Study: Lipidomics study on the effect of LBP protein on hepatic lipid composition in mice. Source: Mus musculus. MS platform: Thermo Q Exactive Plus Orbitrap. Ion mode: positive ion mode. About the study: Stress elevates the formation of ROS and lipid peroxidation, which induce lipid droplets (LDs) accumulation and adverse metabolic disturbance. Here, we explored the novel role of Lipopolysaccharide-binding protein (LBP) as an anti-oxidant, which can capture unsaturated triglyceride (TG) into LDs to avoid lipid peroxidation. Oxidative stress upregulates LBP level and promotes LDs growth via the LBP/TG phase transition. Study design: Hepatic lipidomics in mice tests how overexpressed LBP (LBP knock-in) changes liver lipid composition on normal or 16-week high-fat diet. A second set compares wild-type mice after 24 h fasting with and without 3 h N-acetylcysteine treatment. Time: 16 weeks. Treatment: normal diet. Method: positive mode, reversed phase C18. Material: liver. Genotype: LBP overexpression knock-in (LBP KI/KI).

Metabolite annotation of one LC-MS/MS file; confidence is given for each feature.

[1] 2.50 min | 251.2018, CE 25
81.071 23 C6H9+ loss of C10H18O2
95.086 28 C7H11+ loss of C9H16O2
98.985 28
107.087 16 C8H11+ loss of C8H16O2
109.102 19 C8H13+ loss of C8H14O2
121.102 25 C9H13+ loss of C7H14O2
159.118 15
215.181 27 C16H23+ loss of 2 H2O
233.190 26
251.202 100 C16H27O2+ precursor
Ion formula C16H27O2+; adduct and structure open.

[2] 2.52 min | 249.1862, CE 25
93.071 22 C7H9+ loss of C9H16O2
95.086 21 C7H11+ loss of C9H14O2
109.102 15 C8H13+ loss of C8H12O2
119.086 20 C9H11+ loss of C7H14O2
121.102 19 C9H13+ loss of C7H12O2
133.102 21 C10H13+ loss of C6H12O2
203.181 24 C15H23+ loss of CH2O2
221.192 24 C15H25O+ loss of CO
231.211 18
249.186 100 C16H25O2+ precursor
Ion formula C16H25O2+; adduct and structure open.

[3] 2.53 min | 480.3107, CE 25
155.011 6 C3H8O5P+
308.957 5
339.290 100
lysophosphatidylethanolamine; LPE 18:1; C23H46NO7P; [M+H]+. The chain is known only by its carbons and double bonds.

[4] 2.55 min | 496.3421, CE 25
86.097 5 C5H12N+
104.108 74 C5H14NO+
184.074 100 C5H15NO4P+
478.331 15
496.341 52 C24H51NO7P+ precursor
lysophosphatidylcholine; LPC 16:0; C24H50NO7P; [M+H]+. Branching and the place of the chain on the backbone are not determined.

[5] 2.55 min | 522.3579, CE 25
86.097 5 C5H12N+
104.108 40 C5H14NO+
145.050 5 C6H9O4+
184.074 100 C5H15NO4P+
504.349 9 C26H51NO6P+ loss of H2O
522.358 28 C26H53NO7P+ precursor
Fragments are those of a lysophosphatidylcholine. Mass fits LPC 18:1, C26H52NO7P, as [M+H]+.

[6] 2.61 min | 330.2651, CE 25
90.978 41
95.087 26 C7H11+
109.102 39 C8H13+
110.923 28
121.102 29 C9H13+
141.830 21
220.936 67
261.964 29
277.217 91 C18H29O2+ loss of 2 H2O + NH3
295.229 100 C18H31O3+ loss of H2O + NH3
C18H36NO4+; most likely C18H32O4 as [M+NH4]+. No structure assigned.

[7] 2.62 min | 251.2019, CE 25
81.071 23 C6H9+ loss of C10H18O2
95.086 32 C7H11+ loss of C9H16O2
98.985 28
109.102 16 C8H13+ loss of C8H14O2
121.102 19 C9H13+ loss of C7H14O2
133.101 17 C10H13+ loss of C6H14O2
135.117 17 C10H15+ loss of C6H12O2
215.180 25
233.191 35 C16H25O+ loss of H2O
251.202 100 C16H27O2+ precursor
Ion formula C16H27O2+; adduct and structure open.

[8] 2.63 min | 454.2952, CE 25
83.087 6 C6H11+
90.904 7
95.086 9 C7H11+
110.922 7
228.745 14
282.282 8 C18H36NO+ loss of C3H9O6P
313.275 100 C19H37O3+ loss of C2H8NO4P
361.115 6
413.266 17
434.401 7
Lipid: LPE 16:0 (C21H44NO7P, [M+H]+). Branching and the place of the chain on the backbone are not determined.

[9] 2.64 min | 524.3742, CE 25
184.074 100 C5H15NO4P+
524.373 5 C26H55NO7P+ precursor
Ion formula C26H55NO7P+; adduct and structure open.

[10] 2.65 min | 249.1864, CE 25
95.086 19 C7H11+ loss of C9H14O2
119.086 19 C9H11+ loss of C7H14O2
133.102 17 C10H13+ loss of C6H12O2
147.117 16 C11H15+ loss of C5H10O2
203.181 20 C15H23+ loss of CH2O2
221.192 36 C15H25O+ loss of CO
226.001 19
231.176 20 C16H23O+ loss of H2O
231.212 17
249.187 100 C16H25O2+ precursor
Ion formula C16H25O2+; adduct and structure open.

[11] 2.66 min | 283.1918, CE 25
89.061 56
95.087 55 C7H11+ loss of C9H16O4
109.102 54 C8H13+ loss of C8H14O4
123.118 36 C9H15+ loss of C7H12O4
133.087 40
219.175 37 C15H23O+ loss of CH2O2 + H2O
229.270 32
247.170 100 C16H23O2+ loss of 2 H2O
265.181 86 C16H25O3+ loss of H2O
265.217 51
C16H27O4+; most likely C16H26O4 as [M+H]+. No structure assigned.

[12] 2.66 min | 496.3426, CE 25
86.097 5 C5H12N+
104.108 69 C5H14NO+
184.074 100 C5H15NO4P+
478.331 13
496.342 46 C24H51NO7P+ precursor
Level 3: LPC 16:0 | C24H50NO7P | [M+H]+.

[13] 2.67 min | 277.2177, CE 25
95.086 10 C7H11+ loss of C11H18O2
119.086 11 C9H11+ loss of C9H18O2
133.102 19 C10H13+ loss of C8H16O2
135.117 10 C10H15+ loss of C8H14O2
147.117 10 C11H15+ loss of C7H14O2
165.092 11 C10H13O2+ loss of C8H16
231.212 35 C17H27+ loss of CH2O2
249.222 17
259.206 20
277.217 100 C18H29O2+ precursor
Ion formula C18H29O2+; adduct and structure open.

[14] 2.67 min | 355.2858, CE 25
81.071 25 C6H9+
83.086 23 C6H11+
95.086 36 C7H11+
97.102 21 C7H13+
109.102 22 C8H13+
123.118 20 C9H15+
245.227 19
263.237 20
308.901 33
355.286 100 C21H39O4+ precursor
Ion formula C21H39O4+; adduct and structure open.

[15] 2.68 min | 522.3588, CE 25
104.108 38 C5H14NO+
145.050 4 C6H9O4+
184.074 100 C5H15NO4P+
504.345 8
522.357 25 C26H53NO7P+ precursor
Fragments are those of a lysophosphatidylcholine. Mass fits LPC 18:1, C26H52NO7P, as [M+H]+.

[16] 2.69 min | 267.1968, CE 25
81.071 17 C6H9+ loss of C10H18O3
95.086 22 C7H11+ loss of C9H16O3
99.081 13 C6H11O+ loss of C10H16O2
121.102 16 C9H13+ loss of C7H14O3
123.081 17 C8H11O+ loss of C8H16O2
203.180 19 C15H23+ loss of CH2O2 + H2O
221.191 20 C15H25O+ loss of CH2O2
239.202 26 C15H27O2+ loss of CO
249.186 93 C16H25O2+ loss of H2O
267.197 100 C16H27O3+ precursor
Ion formula C16H27O3+; adduct and structure open.

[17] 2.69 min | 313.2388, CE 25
81.071 45 C6H9+
83.086 29 C6H11+
95.086 54 C7H11+
97.102 35 C7H13+
109.103 43 C8H13+
123.118 31 C9H15+ loss of C9H18O4
217.196 22
271.228 80
277.217 77
295.228 100 C18H31O3+ loss of H2O
Ion formula C18H33O4+; adduct and structure open.

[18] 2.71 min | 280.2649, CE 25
81.071 24 C6H9+ loss of C12H25NO
83.087 16 C6H11+ loss of C12H23NO
95.086 24 C7H11+ loss of C11H23NO
109.102 23 C8H13+ loss of C10H21NO
123.117 17 C9H15+ loss of C9H19NO
149.024 25
150.027 23
245.228 50 C18H29+ loss of H2O + NH3
263.238 86 C18H31O+ loss of NH3
280.265 100 C18H34NO+ precursor
Ion formula C18H34NO+; adduct and structure open.

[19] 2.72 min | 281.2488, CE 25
81.071 80 C6H9+
83.086 72 C6H11+ loss of C12H22O2
95.086 100 C7H11+ loss of C11H22O2
97.102 67 C7H13+ loss of C11H20O2
109.102 76 C8H13+ loss of C10H20O2
245.226 75
246.231 54
263.202 70
263.237 55
264.241 97
Ion formula C18H33O2+; adduct and structure open. Likely class: Fatty Acyls.

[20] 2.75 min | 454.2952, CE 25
95.086 19 C7H11+
161.905 11
196.810 10
274.048 12
313.275 100
395.278 11
413.264 19
Level 3: LPE 16:0 | C21H44NO7P | [M+H]+. Branching and the place of the chain on the backbone are not determined.

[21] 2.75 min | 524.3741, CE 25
104.108 14 C5H14NO+
184.074 100 C5H15NO4P+
524.373 14 C26H55NO7P+ precursor
Ion formula C26H55NO7P+; adduct and structure open.

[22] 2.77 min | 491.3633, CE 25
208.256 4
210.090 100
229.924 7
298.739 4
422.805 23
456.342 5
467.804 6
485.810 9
Unassigned.

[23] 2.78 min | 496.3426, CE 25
86.097 4 C5H12N+
104.108 73 C5H14NO+
184.074 100 C5H15NO4P+
478.331 17 C24H49NO6P+ loss of H2O
496.342 61 C24H51NO7P+ precursor
lysophosphatidylcholine; LPC 16:0; C24H50NO7P; [M+H]+.

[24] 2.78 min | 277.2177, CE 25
81.071 10 C6H9+ loss of C12H20O2
119.087 14 C9H11+ loss of C9H18O2
133.102 19 C10H13+ loss of C8H16O2
147.117 12 C11H15+ loss of C7H14O2
165.092 15 C10H13O2+ loss of C8H16
231.212 38 C17H27+ loss of CH2O2
241.196 10
249.222 16 C17H29O+ loss of CO
259.207 22 C18H27O+ loss of H2O
277.217 100 C18H29O2+ precursor
Ion formula C18H29O2+; adduct and structure open. May be an in-source fragment.

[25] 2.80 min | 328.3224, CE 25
89.060 8
90.092 13 C4H12NO+
95.087 10 C7H11+
97.102 7 C7H13+
272.230 6
275.202 10
283.265 45 C18H35O2+ loss of C2H7N
293.212 14
311.224 10
328.322 100 C20H42NO2+ precursor
Ion formula C20H42NO2+; adduct and structure open.
Ranked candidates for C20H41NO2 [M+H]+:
- 2-(dimethylamino)ethyl hexadecanoate, CCCCCCCCCCCCCCCC(=O)OCCN(C)C 25%
- 1-(dimethylamino)ethyl hexadecanoate, CCCCCCCCCCCCCCCC(=O)OC(C)N(C)C 7%
- N-ethyl-N-(2-hydroxyethyl)hexadecanamide, CCCCCCCCCCCCCCCC(=O)N(CC)CCO 6%
- other 62%

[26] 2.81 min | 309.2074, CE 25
90.978 24
165.092 21 C10H13O2+ loss of C8H16O2
193.123 39 C12H17O2+ loss of C6H12O2
245.191 30 C17H25O+ loss of CH2O2 + H2O
263.201 21
273.186 36 C18H25O2+ loss of 2 H2O
277.217 35
291.197 100 C18H27O3+ loss of H2O
291.233 16
309.207 23 C18H29O4+ precursor
Ion formula C18H29O4+; adduct and structure open.

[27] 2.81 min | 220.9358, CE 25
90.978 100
Not annotated.

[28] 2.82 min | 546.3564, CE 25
86.097 9 C5H12N+
104.108 76 C5H14NO+
146.982 9 C2H5NaO4P+
341.307 9 C21H41O3+
487.282 100
546.355 37 C26H54NNaO7P+ precursor
LPC 18:0, C26H54NO7P, [M+Na]+ (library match). Branching and the place of the chain on the backbone are not determined.

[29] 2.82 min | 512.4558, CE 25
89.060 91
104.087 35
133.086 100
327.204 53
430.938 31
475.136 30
Unassigned.

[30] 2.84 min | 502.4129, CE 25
81.070 9 C6H9+
109.102 22 C8H13+
173.118 15 C9H17O3+
229.144 62 C12H21O4+
309.665 8
313.275 91
361.275 13
407.302 8
459.250 11
467.379 100 C28H51O5+ loss of H2O + NH3
Best ion formula, uncertain: C28H56NO6+.
